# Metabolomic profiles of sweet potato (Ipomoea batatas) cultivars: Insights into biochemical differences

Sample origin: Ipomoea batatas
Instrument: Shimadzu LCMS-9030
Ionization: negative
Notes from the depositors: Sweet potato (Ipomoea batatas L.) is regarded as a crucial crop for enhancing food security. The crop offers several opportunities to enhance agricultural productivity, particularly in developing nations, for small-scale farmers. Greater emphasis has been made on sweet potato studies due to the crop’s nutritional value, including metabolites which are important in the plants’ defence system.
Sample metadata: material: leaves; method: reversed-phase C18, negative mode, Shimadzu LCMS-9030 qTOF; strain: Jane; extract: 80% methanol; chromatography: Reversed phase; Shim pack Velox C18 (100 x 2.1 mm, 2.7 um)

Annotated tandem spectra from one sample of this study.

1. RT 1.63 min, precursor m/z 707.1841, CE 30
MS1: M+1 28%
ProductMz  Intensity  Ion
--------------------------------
135.0434   9
179.0347   19         C9H7O4-
191.0559   31         C7H11O6-
353.0875   100        C16H17O9-
Identity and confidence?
The ion is C32H35O18-. Confidence 1.00.

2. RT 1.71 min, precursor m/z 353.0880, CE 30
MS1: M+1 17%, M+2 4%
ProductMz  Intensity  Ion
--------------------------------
134.0367   5
135.0446   82         C8H7O2- from *C=Cc1ccc(O)c(O)c1
173.0451   6          C7H9O5- from *C1CC(O)(C(=O)O)CC(O)C1O
179.0350   37         C9H7O4- caffeate
191.0559   100        C7H11O6- quinate
Best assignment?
Putatively Chlorogenic Acid (C16H18O9, [M-H]-): O=C(C=Cc1ccc(O)c(O)c1)OC1CC(O)(C(=O)O)CC(O)C1O

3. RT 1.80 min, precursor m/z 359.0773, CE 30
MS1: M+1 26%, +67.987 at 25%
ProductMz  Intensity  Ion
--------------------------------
109.0288   34         C6H5O2-
161.0613   16         C10H9O2-
179.0384   6
242.0588   100        C14H10O4-•
What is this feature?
The ion is C18H15O8-. Confidence 0.99.
Ranked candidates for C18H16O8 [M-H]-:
- O=C(O)C1Cc2cc(O)c(O)cc2C(c2ccc(O)c(O)c2)C1C(=O)O (in silico) (7%)
- O=C(C=C(O)c1ccc(O)cc1)OC(Cc1ccc(O)c(O)c1)C(=O)O (6%)
- O=C(O)C1C(c2ccc(O)c(O)c2)C(C(=O)O)C1c1ccc(O)c(O)c1 (4%)
- something else (83%)

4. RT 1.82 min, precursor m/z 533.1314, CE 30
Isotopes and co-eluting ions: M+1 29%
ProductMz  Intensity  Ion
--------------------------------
173.0462   15         C7H9O5-
179.0350   19         C9H7O4-
191.0555   100        C7H11O6-
271.0959   10
Best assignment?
Ion C25H25O13-, likely [M-H]- of C25H26O13; structure open. Confidence 0.99.

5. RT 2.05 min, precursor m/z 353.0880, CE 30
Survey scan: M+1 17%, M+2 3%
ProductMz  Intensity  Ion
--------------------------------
134.0341   10
135.0443   100        C8H7O2-
173.0451   47         C7H9O5-
179.0348   29         C9H7O4-
191.0561   65         C7H11O6-
What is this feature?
The ion is C16H17O9-. Confidence 1.00.

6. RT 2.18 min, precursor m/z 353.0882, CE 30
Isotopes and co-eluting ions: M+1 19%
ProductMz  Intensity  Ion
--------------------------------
127.0386   6
134.0366   8
135.0449   100        C8H7O2-
137.0234   6          C7H5O3-
161.0243   5          C9H5O3-
173.0454   61         C7H9O5-
179.0347   42         C9H7O4-
191.0560   77         C7H11O6-
Which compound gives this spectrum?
The ion is C16H17O9-. Confidence 1.00.

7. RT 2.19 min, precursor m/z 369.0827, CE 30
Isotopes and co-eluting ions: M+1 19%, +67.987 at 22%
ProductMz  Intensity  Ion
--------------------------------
109.0287   7          C6H5O2-
127.0390   6          C6H7O3-
129.0188   6          C5H5O4-
207.0512   100        C7H11O7-
What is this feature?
Ion C16H17O10-, likely [M-H]- of C16H18O10; structure open. Confidence 1.00.
Ranked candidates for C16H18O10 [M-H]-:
- O=C(C=Cc1ccc(O)c(O)c1)OC1CC(O)(C(=O)O)C(O)C(O)C1O (13%)
- O=C(C=Cc1ccc(O)c(O)c1)OC1C(O)C(O)CC(O)(C(=O)O)C1O (in silico) (6%)
- something else (81%)

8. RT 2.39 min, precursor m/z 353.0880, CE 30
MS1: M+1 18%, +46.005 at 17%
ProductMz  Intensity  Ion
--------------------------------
133.0275   10
135.0450   100        C8H7O2-
155.0329   8
161.0230   8
173.0451   42         C7H9O5-
179.0348   21         C9H7O4-
191.0555   62         C7H11O6-
Best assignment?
The ion is C16H17O9-. Confidence 1.00.

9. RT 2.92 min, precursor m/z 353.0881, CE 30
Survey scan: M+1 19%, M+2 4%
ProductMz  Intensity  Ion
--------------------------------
127.0395   4          C6H7O3-
135.0446   9          C8H7O2- from *C=Cc1ccc(O)c(O)c1
173.0455   6          C7H9O5- from *C1CC(O)(C(=O)O)CC(O)C1O
191.0560   100        C7H11O6- quinate
Which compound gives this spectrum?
C16H18O9, seen as [M-H]-. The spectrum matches Chlorogenic Acid, C1(O)(C(=O)O)CC(O)C(O)C(OC(=O)C=Cc2ccc(O)c(O)c2)C1 (MSI level 2).

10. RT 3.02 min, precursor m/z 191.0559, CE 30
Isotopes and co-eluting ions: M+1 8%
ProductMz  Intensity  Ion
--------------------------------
108.0208   98         C6H4O2-•
109.0285   91         C6H5O2- (loss of CH6O4)
127.0398   65         C6H7O3- (loss of CH2O2 + H2O)
191.0568   100        precursor
Annotation?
The ion is C7H11O6-. Confidence 0.97.
Ranked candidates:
- Conduritol, OC1C=CC(O)C(O)C1O as [M+HCOO]- (30%)
- Quinic acid, O=C(O)C1(O)CC(O)C(O)C(O)C1 as [M-H]- (26%)
- 4-hydroxymethylcyclopent-4-ene-1,2,3-triol, OCC1=CC(O)C(O)C1O as [M+HCOO]- (5%)
- 7-oxabicyclo[4.1.0]heptane-2,3,5-triol, OC1CC(O)C2OC2C1O as [M+HCOO]- (3%)
- 3,4,5-trihydroxycyclohexan-1-one, O=C1CC(O)C(O)C(O)C1 as [M+HCOO]- (in silico) (3%)
- something else (33%)

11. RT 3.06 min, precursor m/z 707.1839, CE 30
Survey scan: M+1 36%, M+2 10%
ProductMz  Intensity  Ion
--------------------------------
173.0451   14         C7H9O5-
179.0346   10         C9H7O4-
191.0559   100        C7H11O6-
353.0877   41         C16H17O9-
What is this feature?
The ion is C32H35O18-. Confidence 1.00.

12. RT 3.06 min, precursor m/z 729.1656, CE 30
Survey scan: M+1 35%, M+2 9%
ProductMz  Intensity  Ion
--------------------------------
191.0552   4          C7H11O6-
375.0699   100
Best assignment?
The ion is C32H34NaO18-. This ion alone may not settle the call. Confidence 0.98.
